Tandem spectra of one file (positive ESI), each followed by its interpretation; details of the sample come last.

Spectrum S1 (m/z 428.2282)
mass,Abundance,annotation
131.086,235,
145.101,85,
149.096,405,
163.112,148,C11H15O+
167.107,825,C10H15O2+
191.107,234,C12H15O2+
209.117,999,C12H17O3+
227.128,503,C12H19O4+
393.153,132,
410.229,146,
Identity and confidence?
C21H34NO8+; most likely C21H30O8 as [M+NH4]+. No structure assigned. Confidence 0.90. Retention time: 354 s.

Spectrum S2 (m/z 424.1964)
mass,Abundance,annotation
283.133,227,C18H19O3+ (loss of C3H11NO5)
325.144,275,C20H21O4+ (loss of CH9NO4)
329.139,288,C19H21O5+ (loss of C2H9NO3)
343.154,524,C20H23O5+ (loss of CH7NO3)
361.165,474,C20H25O6+ (loss of CH5NO2)
371.149,467,C21H23O6+ (loss of 2 H2O + NH3)
371.187,264,
389.160,999,C21H25O7+ (loss of H2O + NH3)
389.198,268,
407.170,749,C21H27O8+ (loss of NH3)
What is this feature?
C21H30NO8+; most likely C21H26O8 as [M+NH4]+. No structure assigned. Confidence 0.96. Retention time: 355 s.

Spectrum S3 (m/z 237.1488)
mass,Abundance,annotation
121.065,59,C8H9O+ (loss of C6H12O2)
135.080,183,C9H11O+ (loss of C5H10O2)
159.117,273,C12H15+ (loss of C2H6O3)
163.076,207,C10H11O2+ (loss of C4H10O)
177.091,65,C11H13O2+ (loss of C3H8O)
177.127,87,C12H17O+ (loss of C2H4O2)
181.086,158,C10H13O3+ (loss of C4H8)
195.102,94,C11H15O3+ (loss of C3H6)
219.138,91,C14H19O2+ (loss of H2O)
237.149,999,C14H21O3+ (precursor)
Which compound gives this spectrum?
C14H21O3+; most likely C14H20O3 as [M+H]+. No structure assigned. Confidence 0.90. Retention time: 359 s.

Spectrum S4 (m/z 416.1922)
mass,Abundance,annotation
303.123,459,C17H19O5+ (loss of C2H11NO4)
321.134,617,C17H21O6+ (loss of C2H9NO3)
335.149,613,C18H23O6+ (loss of CH7NO3)
349.128,520,C18H21O7+ (loss of CH9NO2)
353.160,590,C18H25O7+ (loss of CH5NO2)
363.143,638,C19H23O7+ (loss of 2 H2O + NH3)
363.181,446,
367.139,501,C18H23O8+ (loss of CH7NO)
381.154,999,C19H25O8+ (loss of H2O + NH3)
399.162,409,
Identity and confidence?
C19H30NO9+; most likely C19H26O9 as [M+NH4]+. No structure assigned. Confidence 0.98. Retention time: 361 s.

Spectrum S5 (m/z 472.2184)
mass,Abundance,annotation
101.060,452,C5H9O2+
149.096,417,
359.149,408,C20H23O6+ (loss of C2H11NO4)
373.166,459,C21H25O6+ (loss of CH9NO4)
377.160,524,C20H25O7+ (loss of C2H9NO3)
391.177,585,
405.156,516,
419.167,704,
423.169,398,
437.182,999,C22H29O9+ (loss of H2O + NH3)
What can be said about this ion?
C22H34NO10+; most likely C22H30O10 as [M+NH4]+. No structure assigned. Confidence 0.95. Retention time: 362 s.

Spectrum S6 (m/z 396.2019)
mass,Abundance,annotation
297.149,336,C19H21O3+ (loss of CH9NO4)
315.159,567,C19H23O4+ (loss of CH7NO3)
333.133,265,C18H21O6+ (loss of C2H9NO)
333.170,439,C19H25O5+ (loss of CH5NO2)
343.154,503,C20H23O5+ (loss of 2 H2O + NH3)
361.127,360,
361.165,999,C20H25O6+ (loss of H2O + NH3)
379.137,319,
379.176,765,C20H27O7+ (loss of NH3)
396.207,281,
Annotation?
C20H30NO7+; most likely C20H26O7 as [M+NH4]+. No structure assigned. Confidence 0.98. Retention time: 363 s.

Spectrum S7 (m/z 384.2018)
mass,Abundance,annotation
117.091,361,C6H13O2+
285.149,355,C18H21O3+ (loss of CH9NO4)
303.159,630,C18H23O4+ (loss of CH7NO3)
321.133,328,C17H21O6+ (loss of C2H9NO)
321.170,379,C18H25O5+ (loss of CH5NO2)
331.154,622,C19H23O5+ (loss of 2 H2O + NH3)
349.128,454,
349.165,999,C19H25O6+ (loss of H2O + NH3)
367.138,388,
367.176,640,C19H27O7+ (loss of NH3)
What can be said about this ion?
C19H30NO7+; most likely C19H26O7 as [M+NH4]+. No structure assigned. Confidence 0.98. Retention time: 364 s.

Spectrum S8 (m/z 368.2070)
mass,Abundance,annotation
269.153,140,C18H21O2+ (loss of CH9NO4)
287.128,154,C17H19O4+ (loss of C2H11NO2)
287.164,291,C18H23O3+ (loss of CH7NO3)
305.138,232,C17H21O5+ (loss of C2H9NO)
305.174,149,C18H25O4+ (loss of CH5NO2)
315.159,768,C19H23O4+ (loss of 2 H2O + NH3)
333.133,349,
333.170,999,C19H25O5+ (loss of H2O + NH3)
351.143,368,
351.181,360,C19H27O6+ (loss of NH3)
Identity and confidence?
C19H30NO6+; most likely C19H26O6 as [M+NH4]+. No structure assigned. Confidence 0.97. Retention time: 364 s.

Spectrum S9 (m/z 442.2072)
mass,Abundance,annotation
104.107,971,
184.074,999,C9H12O4+•
329.139,277,C19H21O5+ (loss of C2H11NO4)
347.149,310,C19H23O6+ (loss of C2H9NO3)
361.165,370,C20H25O6+ (loss of CH7NO3)
379.176,287,C20H27O7+ (loss of CH5NO2)
389.159,396,C21H25O7+ (loss of 2 H2O + NH3)
407.170,656,C21H27O8+ (loss of H2O + NH3)
424.181,440,
425.184,305,
Best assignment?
Formula only (level 4): ion C21H32NO9+; adduct uncertain. Retention time: 364 s.

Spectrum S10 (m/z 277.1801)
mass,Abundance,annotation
95.049,999,C6H7O+ (loss of C11H18O2)
125.060,155,C7H9O2+ (loss of C10H16O)
145.101,29,
161.096,27,
171.117,27,
217.122,41,C14H17O2+ (loss of C3H8O)
231.138,49,C15H19O2+ (loss of C2H6O)
259.135,40,
259.170,526,C17H23O2+ (loss of H2O)
277.181,177,C17H25O3+ (precursor)
Annotation?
Composition C17H25O3+; not identified further. Confidence 1.00. Retention time: 365 s.

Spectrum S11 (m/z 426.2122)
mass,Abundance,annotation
133.101,618,
147.117,289,C11H15+
151.112,999,C10H15O+
193.122,476,C12H17O2+
211.133,447,C12H19O3+
229.100,464,
345.171,221,C20H25O5+ (loss of CH7NO3)
373.168,216,
391.183,328,
409.187,201,C21H29O8+ (loss of NH3)
What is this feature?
C21H32NO8+; most likely C21H28O8 as [M+NH4]+. No structure assigned. Confidence 0.98. Retention time: 367 s.

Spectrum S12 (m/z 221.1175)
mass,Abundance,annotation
91.054,52,C7H7+ (loss of C6H10O3)
105.070,57,C8H9+ (loss of C5H8O3)
119.086,110,C9H11+ (loss of C4H6O3)
133.101,73,
143.086,123,C11H11+ (loss of C2H6O3)
147.081,896,C10H11O+ (loss of C3H6O2)
161.096,403,C11H13O+ (loss of C2H4O2)
175.112,52,C12H15O+ (loss of CH2O2)
189.091,96,C12H13O2+ (loss of CH4O)
221.117,999,C13H17O3+ (precursor)
Best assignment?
Composition C13H17O3+; not identified further. Confidence 1.00. Retention time: 373 s.

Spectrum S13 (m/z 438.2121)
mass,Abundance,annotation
297.149,234,C19H21O3+ (loss of C3H11NO5)
311.164,229,C20H23O3+ (loss of C2H9NO5)
325.144,236,C20H21O4+ (loss of C2H11NO4)
339.159,304,C21H23O4+ (loss of CH9NO4)
343.154,285,C20H23O5+ (loss of C2H9NO3)
357.170,500,C21H25O5+ (loss of CH7NO3)
375.181,367,C21H27O6+ (loss of CH5NO2)
385.165,559,C22H25O6+ (loss of 2 H2O + NH3)
403.176,999,C22H27O7+ (loss of H2O + NH3)
421.191,607,
Best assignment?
C22H32NO8+; most likely C22H28O8 as [M+NH4]+. No structure assigned. Confidence 0.96. Retention time: 375 s.

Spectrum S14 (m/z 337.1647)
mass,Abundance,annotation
131.086,462,
145.101,416,
149.096,390,
217.122,398,C14H17O2+ (loss of C4H8O4)
231.138,390,C15H19O2+ (loss of C3H6O4)
259.133,531,C16H19O3+ (loss of C2H6O3)
273.149,571,C17H21O3+ (loss of CH2O2 + H2O)
301.144,613,C18H21O4+ (loss of 2 H2O)
319.154,999,C18H23O5+ (loss of H2O)
337.165,939,C18H25O6+ (precursor)
Annotation?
Composition C18H25O6+; not identified further. Confidence 1.00. Retention time: 376 s.

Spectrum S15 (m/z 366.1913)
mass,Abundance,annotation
257.154,187,C17H21O2+ (loss of C2H7NO4)
271.133,175,C17H19O3+ (loss of C2H9NO3)
285.148,412,C18H21O3+ (loss of CH7NO3)
303.159,523,C18H23O4+ (loss of CH5NO2)
313.143,342,C19H21O4+ (loss of 2 H2O + NH3)
331.154,947,C19H23O5+ (loss of H2O + NH3)
331.191,222,
343.113,228,
349.164,999,C19H25O6+ (loss of NH3)
366.191,337,C19H28NO6+ (precursor)
Best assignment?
C19H28NO6+; most likely C19H24O6 as [M+NH4]+. No structure assigned. Confidence 0.98. Retention time: 378 s.

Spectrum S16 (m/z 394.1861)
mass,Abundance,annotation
131.086,368,
149.096,276,
167.107,339,C10H15O2+
209.117,868,C12H17O3+ (loss of C8H11NO4)
313.144,435,C19H21O4+ (loss of CH7NO3)
331.154,551,C19H23O5+ (loss of CH5NO2)
341.175,314,
359.149,896,C20H23O6+ (loss of H2O + NH3)
359.187,424,
377.160,999,C20H25O7+ (loss of NH3)
Best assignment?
Composition C20H28NO7+; not identified further. Confidence 1.00. Retention time: 378 s.

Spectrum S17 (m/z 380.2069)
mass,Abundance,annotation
205.123,178,C13H17O2+ (loss of C7H13NO4)
299.164,292,C19H23O3+ (loss of CH7NO3)
303.159,185,C18H23O4+ (loss of C2H7NO2)
317.138,190,C18H21O5+ (loss of C2H9NO)
317.175,212,C19H25O4+ (loss of CH5NO2)
327.159,496,C20H23O4+ (loss of 2 H2O + NH3)
345.133,230,
345.170,999,C20H25O5+ (loss of H2O + NH3)
363.143,312,
363.181,625,C20H27O6+ (loss of NH3)
What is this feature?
C20H30NO6+; most likely C20H26O6 as [M+NH4]+. No structure assigned. Confidence 0.98. Retention time: 380 s.

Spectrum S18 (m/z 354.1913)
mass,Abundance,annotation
231.138,213,C15H19O2+ (loss of C3H9NO4)
245.154,237,C16H21O2+ (loss of C2H7NO4)
259.133,203,C16H19O3+ (loss of C2H9NO3)
273.149,433,C17H21O3+ (loss of CH7NO3)
291.159,473,C17H23O4+ (loss of CH5NO2)
301.144,390,C18H21O4+ (loss of 2 H2O + NH3)
319.154,999,C18H23O5+ (loss of H2O + NH3)
319.191,326,
337.128,242,
337.165,885,C18H25O6+ (loss of NH3)
Best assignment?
C18H28NO6+; most likely C18H24O6 as [M+NH4]+. No structure assigned. Confidence 0.98. Retention time: 384 s.

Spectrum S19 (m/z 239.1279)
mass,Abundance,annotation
105.070,266,C8H9+ (loss of C5H10O4)
119.086,999,C9H11+ (loss of C4H8O4)
133.101,443,
147.080,534,C10H11O+ (loss of C3H8O3)
161.096,727,C11H13O+ (loss of C2H6O3)
165.091,426,C10H13O2+ (loss of C3H6O2)
179.107,486,C11H15O2+ (loss of C2H4O2)
189.091,351,C12H13O2+ (loss of CH6O2)
197.117,223,C11H17O3+ (loss of C2H2O)
207.102,653,C12H15O3+ (loss of CH4O)
Which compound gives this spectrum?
Composition C13H19O4+; not identified further. Confidence 1.00. Retention time: 385 s.

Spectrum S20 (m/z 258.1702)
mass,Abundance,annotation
131.086,240,
145.101,191,
149.096,762,
163.112,230,C11H15O+ (loss of C2H9NO3)
167.107,432,C10H15O2+ (loss of C3H9NO2)
191.107,336,C12H15O2+ (loss of CH9NO2)
194.126,112,
205.122,230,C13H17O2+ (loss of 2 H2O + NH3)
223.133,999,C13H19O3+ (loss of H2O + NH3)
241.143,596,C13H21O4+ (loss of NH3)
Which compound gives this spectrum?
Composition C13H24NO4+; not identified further. Confidence 1.00. Retention time: 386 s.

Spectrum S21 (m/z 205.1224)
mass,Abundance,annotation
91.054,43,C7H7+ (loss of C6H10O2)
105.070,59,C8H9+ (loss of C5H8O2)
117.070,99,C9H9+ (loss of C4H8O2)
131.086,723,
145.101,999,
159.081,38,
159.117,42,C12H15+ (loss of CH2O2)
163.112,33,
173.096,41,C12H13O+ (loss of CH4O)
205.122,397,C13H17O2+ (precursor)
What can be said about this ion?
Composition C13H17O2+; not identified further. Confidence 1.00. Retention time: 386 s.

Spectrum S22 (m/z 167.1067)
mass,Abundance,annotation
79.054,247,C6H7+ (loss of C4H8O2)
84.960,279,
93.070,338,C7H9+ (loss of C3H6O2)
95.049,108,C6H7O+ (loss of C4H8O)
105.070,310,C8H9+ (loss of C2H6O2)
107.086,991,C8H11+ (loss of C2H4O2)
121.101,338,
131.086,142,
149.096,999,
167.107,558,C10H15O2+ (precursor)
Best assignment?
Composition C10H15O2+; not identified further. Confidence 1.00. Retention time: 388 s.

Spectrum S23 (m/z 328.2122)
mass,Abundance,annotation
125.096,416,C8H13O+
177.091,254,C11H13O2+ (loss of C6H17NO3)
209.117,477,C12H17O3+ (loss of C5H13NO2)
233.118,284,C14H17O3+ (loss of C3H13NO2)
247.133,279,C15H19O3+ (loss of C2H11NO2)
261.149,275,C16H21O3+ (loss of CH9NO2)
265.144,371,C15H21O4+ (loss of C2H9NO)
293.139,619,
293.175,999,C17H25O4+ (loss of H2O + NH3)
311.149,400,
What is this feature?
C17H30NO5+; most likely C17H26O5 as [M+NH4]+. No structure assigned. Confidence 0.96. Retention time: 390 s.

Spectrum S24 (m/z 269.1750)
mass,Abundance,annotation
111.044,999,C6H7O2+ (loss of C9H18O2)
121.101,260,
123.117,433,C9H15+ (loss of C6H10O4)
135.117,599,C10H15+ (loss of C5H10O4)
173.096,276,C12H13O+ (loss of C3H12O3)
181.122,363,C11H17O2+ (loss of C4H8O2)
191.107,500,C12H15O2+ (loss of C3H10O2)
195.102,266,C11H15O3+ (loss of C4H10O)
209.117,653,C12H17O3+ (loss of C3H8O)
251.165,228,C15H23O3+ (loss of H2O)
Identity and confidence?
C15H25O4+; most likely C15H24O4 as [M+H]+. No structure assigned. Confidence 0.72. Retention time: 390 s.

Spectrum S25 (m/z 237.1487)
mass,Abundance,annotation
131.086,57,
135.081,52,C9H11O+ (loss of C5H10O2)
137.060,49,C8H9O2+ (loss of C6H12O)
159.081,62,C11H11O+ (loss of C3H10O2)
159.117,235,C12H15+ (loss of C2H6O3)
163.076,94,C10H11O2+ (loss of C4H10O)
177.127,74,C12H17O+ (loss of C2H4O2)
181.086,125,C10H13O3+ (loss of C4H8)
219.138,88,C14H19O2+ (loss of H2O)
237.149,999,C14H21O3+ (precursor)
What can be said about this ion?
C14H21O3+; most likely C14H20O3 as [M+H]+. No structure assigned. Confidence 0.90. Retention time: 390 s.

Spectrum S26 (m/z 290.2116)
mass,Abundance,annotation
91.054,775,C7H7+ (loss of C11H21NO2)
105.070,240,C8H9+ (loss of C10H19NO2)
117.070,759,C9H9+ (loss of C9H19NO2)
131.086,868,
205.122,402,C13H17O2+ (loss of C5H11N)
237.166,333,
240.138,345,
258.115,371,
272.201,314,C18H26NO+ (loss of H2O)
290.212,999,C18H28NO2+ (precursor)
Identity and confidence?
Composition C18H28NO2+; not identified further. Confidence 0.99. Retention time: 391 s.

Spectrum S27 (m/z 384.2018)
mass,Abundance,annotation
271.133,309,C17H19O3+ (loss of C2H11NO4)
289.144,324,C17H21O4+ (loss of C2H9NO3)
303.159,483,C18H23O4+ (loss of CH7NO3)
317.139,302,C18H21O5+ (loss of CH9NO2)
321.170,439,C18H25O5+ (loss of CH5NO2)
331.154,525,C19H23O5+ (loss of 2 H2O + NH3)
335.149,321,C18H23O6+ (loss of CH7NO)
349.128,323,
349.165,999,C19H25O6+ (loss of H2O + NH3)
367.175,623,C19H27O7+ (loss of NH3)
Identity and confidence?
C19H30NO7+; most likely C19H26O7 as [M+NH4]+. No structure assigned. Confidence 0.97. Retention time: 391 s.

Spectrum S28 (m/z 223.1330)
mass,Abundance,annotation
107.086,168,C8H11+ (loss of C5H8O3)
131.086,226,
135.081,173,C9H11O+ (loss of C4H8O2)
139.075,265,C8H11O2+ (loss of C5H8O)
145.101,222,
149.096,999,
163.112,247,C11H15O+ (loss of C2H4O2)
191.107,135,C12H15O2+ (loss of CH4O)
205.123,153,C13H17O2+ (loss of H2O)
223.133,200,C13H19O3+ (precursor)
What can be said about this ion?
Composition C13H19O3+; not identified further. Confidence 1.00. Retention time: 392 s.

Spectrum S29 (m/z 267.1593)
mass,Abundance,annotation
93.070,300,C7H9+ (loss of C8H14O4)
109.101,507,C8H13+ (loss of C7H10O4)
111.044,999,C6H7O2+ (loss of C9H16O2)
145.101,288,
173.096,498,C12H13O+ (loss of C3H10O3)
189.128,305,C13H17O+ (loss of C2H6O3)
191.107,477,C12H15O2+ (loss of C3H8O2)
207.138,333,C13H19O2+ (loss of C2H4O2)
209.117,940,C12H17O3+ (loss of C3H6O)
249.149,275,C15H21O3+ (loss of H2O)
Best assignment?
Composition C15H23O4+; not identified further. Confidence 1.00. Retention time: 392 s.

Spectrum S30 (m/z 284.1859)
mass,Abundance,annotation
109.101,221,C8H13+ (loss of C7H13NO4)
111.044,502,C6H7O2+ (loss of C9H19NO2)
121.101,132,
173.096,254,C12H13O+ (loss of C3H13NO3)
181.122,183,C11H17O2+ (loss of C4H9NO2)
191.107,312,C12H15O2+ (loss of C3H11NO2)
207.138,224,C13H19O2+ (loss of C2H7NO2)
209.117,999,C12H17O3+ (loss of C3H9NO)
249.149,248,C15H21O3+ (loss of H2O + NH3)
267.159,448,C15H23O4+ (loss of NH3)
Annotation?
C15H26NO4+; most likely C15H22O4 as [M+NH4]+. No structure assigned. Confidence 1.00. Retention time: 393 s.

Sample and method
Source given for the study: Ocean Environmental Samples
Acquired on: Q Exactive
Setting: ocean, CCE P2107 cruise
Method: Q Exactive
Dataset: 220420 CCEP2107JA EnvMetabOrbi
